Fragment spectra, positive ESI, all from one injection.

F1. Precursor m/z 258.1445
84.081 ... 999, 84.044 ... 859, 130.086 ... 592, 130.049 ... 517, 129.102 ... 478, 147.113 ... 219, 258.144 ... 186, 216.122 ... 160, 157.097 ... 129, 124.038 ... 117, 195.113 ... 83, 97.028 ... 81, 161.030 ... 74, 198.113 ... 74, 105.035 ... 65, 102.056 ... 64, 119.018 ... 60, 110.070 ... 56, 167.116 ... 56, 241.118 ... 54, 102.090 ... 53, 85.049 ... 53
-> The ion is C11H20N3O4+. Class: Carboxylic acids and derivatives. (p = 1.00). Retention time: 0.3 min.
Fragment ions: 84.044: C4H6NO+ | 84.081: C5H10N+ | 97.028: C5H5O2+ | 102.056: C4H8NO2+ | 102.090: C5H12NO+ | 105.035: C7H5O+ | 110.070: C5H8N3+ | 124.038: C6H6NO2+ | 129.102: C6H13N2O+ | 130.049: C5H8NO3+ | 130.086: C6H12NO2+ | 147.113: C6H15N2O2+ | 157.097: C7H13N2O2+ | 167.116: C9H15N2O+ (loss of C2H5NO3) | 195.113: C10H15N2O2+ (loss of CH5NO2) | 198.113: C10H16NO3+ (loss of CH4N2O) | 216.122: C10H18NO4+ (loss of CH2N2) | 241.118: C11H17N2O4+ (loss of NH3) | 258.144: precursor

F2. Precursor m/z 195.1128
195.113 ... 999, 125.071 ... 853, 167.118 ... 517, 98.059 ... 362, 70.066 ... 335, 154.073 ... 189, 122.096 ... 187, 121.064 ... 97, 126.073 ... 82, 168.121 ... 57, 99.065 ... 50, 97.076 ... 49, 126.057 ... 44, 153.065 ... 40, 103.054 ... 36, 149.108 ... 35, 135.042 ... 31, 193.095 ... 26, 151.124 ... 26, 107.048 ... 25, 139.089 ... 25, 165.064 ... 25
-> Likely formula C10H14N2O2 ([M+H]+, ion C10H15N2O2+). Class: Carboxylic acids and derivatives. (p = 0.96). Retention time: 0.4 min.
Fragment ions: 70.066: C4H8N+ | 97.076: C5H9N2+ (loss of C5H6O2) | 98.059: C5H8NO+ (loss of C5H7NO) | 103.054: C8H7+ (loss of C2H8N2O2) | 121.064: C8H9O+ (loss of C2H6N2O) | 122.096: C8H12N+ (loss of C2H3NO2) | 125.071: C6H9N2O+ (loss of C4H6O) | 126.057: C6H8NO2+ (loss of C4H7N) | 149.108: C9H13N2+ (loss of CH2O2) | 153.065: C7H9N2O2+ (loss of C3H6) | 167.118: C9H15N2O+ (loss of CO) | 195.113: precursor
Chance of each structure for C10H14N2O2 [M+H]+: O=C1C2CCCN2C(=O)C2CCCN12: 28% | C=CCC1NC(=O)C2CCCN2C1=O: 18% | none of these: 54%

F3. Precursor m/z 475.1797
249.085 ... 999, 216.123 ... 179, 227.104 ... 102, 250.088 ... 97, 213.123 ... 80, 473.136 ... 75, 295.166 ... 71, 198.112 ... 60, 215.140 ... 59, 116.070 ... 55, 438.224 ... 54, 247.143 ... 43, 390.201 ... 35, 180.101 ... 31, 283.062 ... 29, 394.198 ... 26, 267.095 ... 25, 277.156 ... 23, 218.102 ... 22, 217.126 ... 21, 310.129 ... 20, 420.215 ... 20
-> The ion is C20H28N4NaO8+. (p = 0.96). Retention time: 0.6 min.
Fragment ions: 116.070: C5H10NO2+

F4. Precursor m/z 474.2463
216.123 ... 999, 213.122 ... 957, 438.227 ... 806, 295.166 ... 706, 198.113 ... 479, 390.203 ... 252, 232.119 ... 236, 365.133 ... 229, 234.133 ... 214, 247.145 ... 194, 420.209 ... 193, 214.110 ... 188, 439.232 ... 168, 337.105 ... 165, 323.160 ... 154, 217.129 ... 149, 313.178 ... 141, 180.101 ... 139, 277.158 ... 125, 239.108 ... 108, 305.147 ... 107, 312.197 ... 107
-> Likely formula C21H35N3O9 ([M+H]+, ion C21H36N3O9+). (p = 0.93). Retention time: 1.1 min.
Fragment ions: 180.101: C10H14NO2+ | 198.113: C10H16NO3+ | 213.122: C10H17N2O3+ | 216.123: C10H18NO4+ | 232.119: C10H18NO5+ | 234.133: C10H20NO5+ | 239.108: C16H15O2+ | 247.145: C14H19N2O2+ | 312.197: C20H26NO2+ | 323.160: C16H23N2O5+ | 390.203: C20H28N3O5+ (loss of CH8O4) | 438.227: C21H32N3O7+ (loss of 2 H2O)
Chance of each structure for C21H35N3O9 [M+H]+: CC(C)C(NCC(=O)C(O)C(O)C(O)CO)C(=O)N1CCCC1C(=O)N1CCCC1C(=O)O (in silico): 21% | none of these: 79%

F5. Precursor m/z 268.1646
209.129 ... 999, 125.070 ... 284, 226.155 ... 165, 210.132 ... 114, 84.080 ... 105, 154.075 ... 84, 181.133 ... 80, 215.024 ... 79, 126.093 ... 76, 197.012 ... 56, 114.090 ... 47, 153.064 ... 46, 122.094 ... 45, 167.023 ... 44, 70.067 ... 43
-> Likely formula C13H21N3O3 ([M+H]+, ion C13H22N3O3+). Class: Carboxylic acids and derivatives. (p = 0.91). Retention time: 1.2 min.
Fragment ions: 70.067: C4H8N+ | 84.080: C5H10N+ | 114.090: C6H12NO+ | 122.094: C3H12N3O2+ | 125.070: C6H9N2O+ | 126.093: C7H12NO+ | 181.133: C10H17N2O+ (loss of C3H5NO2) | 209.129: C11H17N2O2+ (loss of C2H5NO) | 226.155: C11H20N3O2+ (loss of C2H2O)
Chance of each structure for C13H21N3O3 [M+H]+: CC(=O)NCCCCC1NC(=O)C2CCCN2C1=O (in silico): 21% | none of these: 79%

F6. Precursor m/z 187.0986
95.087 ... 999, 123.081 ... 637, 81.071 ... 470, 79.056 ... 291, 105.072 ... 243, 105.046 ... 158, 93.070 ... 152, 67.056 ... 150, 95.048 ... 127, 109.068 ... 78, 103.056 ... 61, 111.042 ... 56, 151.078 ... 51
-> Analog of Azelaic acid (O=C(O)CCCCCCCC(=O)O); mass difference -2.0157, -H2. Likely C9H14O4, observed as [M+H]+. The scaffold is a hypothesis. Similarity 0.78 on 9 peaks. Retention time: 2.6 min.
Fragment ions: 67.056: C5H7+ | 81.071: C6H9+ | 93.070: C7H9+ (loss of C2H6O4) | 95.087: C7H11+ (loss of C2H4O4) | 123.081: C8H11O+ (loss of CH2O2 + H2O)

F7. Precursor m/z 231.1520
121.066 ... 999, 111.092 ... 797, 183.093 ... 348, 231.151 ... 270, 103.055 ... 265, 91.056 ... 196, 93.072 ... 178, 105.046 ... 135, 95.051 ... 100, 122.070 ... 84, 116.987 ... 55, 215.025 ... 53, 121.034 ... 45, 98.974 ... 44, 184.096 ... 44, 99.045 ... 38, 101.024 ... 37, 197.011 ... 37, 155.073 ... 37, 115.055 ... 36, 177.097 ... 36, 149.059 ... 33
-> The ion is C14H19N2O+. (p = 0.99). Retention time: 2.7 min.
Fragment ions: 93.072: C7H9+ | 95.051: C6H7O+ | 103.055: C8H7+ | 105.046: C6H5N2+ | 111.092: C6H11N2+ | 121.066: C8H9O+ | 183.093: C12H11N2+ (loss of C2H8O) | 231.151: precursor

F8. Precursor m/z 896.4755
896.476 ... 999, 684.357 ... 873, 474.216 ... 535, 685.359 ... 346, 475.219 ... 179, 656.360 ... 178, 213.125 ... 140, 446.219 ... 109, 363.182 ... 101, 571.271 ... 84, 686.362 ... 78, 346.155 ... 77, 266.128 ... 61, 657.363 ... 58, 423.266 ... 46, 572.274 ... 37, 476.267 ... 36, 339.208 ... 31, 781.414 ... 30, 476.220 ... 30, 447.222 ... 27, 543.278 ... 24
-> Not annotated. Retention time: 2.9 min.

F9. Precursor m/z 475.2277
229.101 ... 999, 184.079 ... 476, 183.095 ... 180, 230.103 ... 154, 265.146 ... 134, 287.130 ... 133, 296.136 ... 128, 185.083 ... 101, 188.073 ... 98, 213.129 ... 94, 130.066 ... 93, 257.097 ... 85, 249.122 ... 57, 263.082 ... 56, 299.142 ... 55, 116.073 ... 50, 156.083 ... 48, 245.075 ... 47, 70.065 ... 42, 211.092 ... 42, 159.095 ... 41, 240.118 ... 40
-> Unknown. Retention time: 3.5 min.

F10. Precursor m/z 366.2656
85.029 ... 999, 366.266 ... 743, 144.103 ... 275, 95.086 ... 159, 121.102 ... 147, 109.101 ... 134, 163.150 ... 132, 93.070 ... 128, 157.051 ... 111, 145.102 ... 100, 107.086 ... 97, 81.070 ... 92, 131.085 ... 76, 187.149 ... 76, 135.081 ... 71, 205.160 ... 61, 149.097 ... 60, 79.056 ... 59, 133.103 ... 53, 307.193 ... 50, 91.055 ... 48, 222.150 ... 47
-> CAR 14:3, C21H35NO4, [M+H]+; acylcarnitine by its class-specific fragments. Retention time: 5.4 min.
Fragment ions: 79.056: C6H7+ | 81.070: C6H9+ | 85.029: C4H5O2+ | 91.055: C7H7+ | 93.070: C7H9+ | 95.086: C7H11+ | 107.086: C8H11+ | 109.101: C8H13+ | 121.102: C9H13+ | 131.085: C10H11+ | 133.103: C10H13+ | 135.081: C9H11O+ | 144.103: C7H14NO2+ | 145.102: C11H13+ | 149.097: C10H13O+ | 157.051: C7H9O4+ | 163.150: C12H19+ | 187.149: C14H19+ | 205.160: C14H21O+ | 222.150: C13H20NO2+ | 307.193: C18H27O4+ (loss of C3H9N) | 366.266: precursor

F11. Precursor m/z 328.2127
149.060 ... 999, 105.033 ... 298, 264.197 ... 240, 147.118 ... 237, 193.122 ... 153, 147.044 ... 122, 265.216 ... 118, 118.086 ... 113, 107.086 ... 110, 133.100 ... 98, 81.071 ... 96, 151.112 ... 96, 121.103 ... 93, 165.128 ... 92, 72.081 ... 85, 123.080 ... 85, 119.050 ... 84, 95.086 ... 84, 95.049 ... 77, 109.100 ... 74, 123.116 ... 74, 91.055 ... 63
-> The ion is C17H30NO5+. (p = 0.93). Retention time: 5.5 min.
Fragment ions: 72.081: C4H10N+ | 81.071: C6H9+ | 91.055: C7H7+ | 95.049: C6H7O+ | 95.086: C7H11+ | 105.033: C7H5O+ | 107.086: C8H11+ | 109.100: C8H13+ | 118.086: C5H12NO2+ | 119.050: C8H7O+ | 121.103: C9H13+ | 123.080: C8H11O+ | 123.116: C9H15+ | 133.100: C10H13+ | 147.044: C9H7O2+ | 147.118: C11H15+ | 149.060: C9H9O2+ | 151.112: C10H15O+ | 165.128: C11H17O+ | 193.122: C12H17O2+ | 264.197: C16H26NO2+ (loss of CH2O2 + H2O)

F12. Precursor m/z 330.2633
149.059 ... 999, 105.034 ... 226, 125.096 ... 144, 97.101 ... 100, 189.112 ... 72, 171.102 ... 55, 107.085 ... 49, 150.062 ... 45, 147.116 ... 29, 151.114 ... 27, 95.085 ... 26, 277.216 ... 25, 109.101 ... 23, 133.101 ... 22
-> Likely formula C18H32O4 ([M+NH4]+, ion C18H36NO4+). (p = 0.95). Retention time: 5.6 min.
Fragment ions: 97.101: C7H13+ | 105.034: C7H5O+ | 107.085: C8H11+ | 125.096: C8H13O+ | 149.059: C9H9O2+ | 171.102: C9H15O3+ | 189.112: C9H17O4+

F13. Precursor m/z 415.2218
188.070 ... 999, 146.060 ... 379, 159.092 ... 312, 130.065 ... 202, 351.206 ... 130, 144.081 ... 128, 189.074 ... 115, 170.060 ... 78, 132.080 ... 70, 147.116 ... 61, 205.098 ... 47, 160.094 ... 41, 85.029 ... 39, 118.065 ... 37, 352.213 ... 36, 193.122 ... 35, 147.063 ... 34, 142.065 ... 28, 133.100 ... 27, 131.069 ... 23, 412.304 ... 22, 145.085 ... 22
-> Likely formula C23H30N2O5 ([M+H]+, ion C23H31N2O5+). Class: Carboxylic acids and derivatives. (p = 0.97). Retention time: 5.7 min.
Fragment ions: 130.065: C9H8N+ | 132.080: C9H10N+ | 144.081: C10H10N+ | 146.060: C9H8NO+ | 147.116: C11H15+ | 159.092: C10H11N2+ | 170.060: C11H8NO+ | 188.070: C11H10NO2+ | 205.098: C11H13N2O2+ | 351.206: C22H27N2O2+ (loss of CH2O2 + H2O)

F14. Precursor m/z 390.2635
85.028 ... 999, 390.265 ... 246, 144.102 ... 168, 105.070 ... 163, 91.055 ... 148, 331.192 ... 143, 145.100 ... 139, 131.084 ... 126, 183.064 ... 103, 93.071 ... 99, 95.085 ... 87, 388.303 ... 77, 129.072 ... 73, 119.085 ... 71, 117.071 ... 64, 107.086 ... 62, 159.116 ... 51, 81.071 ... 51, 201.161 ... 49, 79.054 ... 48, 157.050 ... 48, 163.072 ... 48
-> The ion is C21H37NNaO4+. Class: Fatty Acyls. This ion alone may not settle the call. (p = 0.91). Retention time: 5.7 min.
Fragment ions: 81.071: C6H9+ | 85.028: C4H5O2+ | 91.055: C7H7+ | 93.071: C7H9+ | 95.085: C7H11+ | 105.070: C8H9+ | 107.086: C8H11+ | 117.071: C9H9+ | 144.102: C7H14NO2+ | 157.050: C7H9O4+ | 163.072: C8H12NaO2+ | 331.192: C18H28NaO4+ (loss of C3H9N) | 390.265: precursor

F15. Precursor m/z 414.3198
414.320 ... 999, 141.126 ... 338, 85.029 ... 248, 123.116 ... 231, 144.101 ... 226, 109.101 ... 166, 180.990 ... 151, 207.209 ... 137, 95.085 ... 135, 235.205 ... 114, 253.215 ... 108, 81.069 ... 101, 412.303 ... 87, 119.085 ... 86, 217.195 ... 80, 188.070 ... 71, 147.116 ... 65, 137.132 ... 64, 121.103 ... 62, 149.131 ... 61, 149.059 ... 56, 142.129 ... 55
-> Level 3: CAR 16:1;O | C23H43NO5 | [M+H]+. The places of the oxygens and of any double bond are not determined. Retention time: 5.8 min.
Fragment ions: 81.069: C6H9+ | 85.029: C4H5O2+ | 95.085: C7H11+ | 109.101: C8H13+ | 119.085: C9H11+ | 121.103: C9H13+ | 123.116: C9H15+ | 137.132: C10H17+ | 141.126: C9H17O+ | 144.101: C7H14NO2+ | 147.116: C11H15+ | 149.059: C9H9O2+ | 207.209: C15H27+ | 217.195: C16H25+ | 235.205: C16H27O+ | 253.215: C16H29O2+ | 414.320: precursor

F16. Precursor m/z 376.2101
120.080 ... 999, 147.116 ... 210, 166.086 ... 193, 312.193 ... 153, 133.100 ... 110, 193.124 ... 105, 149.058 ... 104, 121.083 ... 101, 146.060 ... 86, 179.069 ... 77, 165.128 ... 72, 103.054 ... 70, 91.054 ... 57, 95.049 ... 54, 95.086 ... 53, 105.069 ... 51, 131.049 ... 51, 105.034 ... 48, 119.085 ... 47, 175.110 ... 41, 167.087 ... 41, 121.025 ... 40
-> Likely formula C21H29NO5 ([M+H]+, ion C21H30NO5+). (p = 0.93). Retention time: 5.8 min.
Fragment ions: 91.054: C7H7+ | 95.049: C6H7O+ | 95.086: C7H11+ | 103.054: C8H7+ | 105.034: C7H5O+ | 105.069: C8H9+ | 119.085: C9H11+ | 120.080: C8H10N+ | 131.049: C9H7O+ | 133.100: C10H13+ | 146.060: C9H8NO+ | 147.116: C11H15+ | 165.128: C11H17O+ | 166.086: C9H12NO2+ | 175.110: C12H15O+ | 179.069: C10H11O3+ | 193.124: C12H17O2+

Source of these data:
Sample origin: Homo sapiens
Mass spectrometer: maXis
Preparation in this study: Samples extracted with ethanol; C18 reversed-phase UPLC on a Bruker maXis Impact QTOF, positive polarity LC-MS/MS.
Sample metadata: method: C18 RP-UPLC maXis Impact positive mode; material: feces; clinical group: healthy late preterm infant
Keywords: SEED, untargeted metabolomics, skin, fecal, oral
